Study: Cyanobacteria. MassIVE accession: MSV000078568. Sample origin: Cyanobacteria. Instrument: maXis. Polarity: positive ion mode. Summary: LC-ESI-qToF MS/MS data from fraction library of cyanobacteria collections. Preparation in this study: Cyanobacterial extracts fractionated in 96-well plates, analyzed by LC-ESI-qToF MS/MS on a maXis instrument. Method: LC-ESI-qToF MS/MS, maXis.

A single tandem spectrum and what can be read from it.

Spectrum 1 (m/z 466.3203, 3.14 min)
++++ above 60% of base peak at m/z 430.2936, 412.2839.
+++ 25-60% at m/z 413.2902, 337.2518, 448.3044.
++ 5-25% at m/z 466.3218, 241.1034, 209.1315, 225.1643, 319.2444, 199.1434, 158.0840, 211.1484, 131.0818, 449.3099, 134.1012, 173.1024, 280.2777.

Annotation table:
1 (466.3203): glycocholic acid, CC(CCC(=O)NCC(=O)O)C1CCC2C3C(O)CC4CC(O)CCC4(C)C3CC(O)C12C or a close isomer (C26H43NO6, [M+H]+). Likely class: Steroids and steroid derivatives. (p = 0.93).
Peaks: 209.1315 = C16H17+ | 211.1484 = C16H19+ | 225.1643 = C17H21+ | 241.1034 = C19H13+ | 337.2518 = C24H33O+ (C2H11NO5 lost) | 412.2839 = C26H38NO3+ (3 H2O lost) | 413.2902 = C23H41O6+ (C3H3N lost) | 430.2936 = C26H40NO4+ (2 H2O lost) | 448.3044 = C26H42NO5+ (H2O lost)
Chance of each structure for C26H43NO6 [M+H]+: glycocholic acid, CC(CCC(=O)NCC(=O)O)C1CCC2C3C(O)CC4CC(O)CCC4(C)C3CC(O)C12C 44% | CC(CCC(=O)NCC(=O)O)C1CCC2C3(O)CCC4CC(O)CCC4(C)C3CC(O)C12C 6% | CC(CCC(=O)O)C1CCC2C3C(O)CC4CC(O)CC(C(=O)CN)C4(C)C3CC(O)C12C 3% | something else 47%
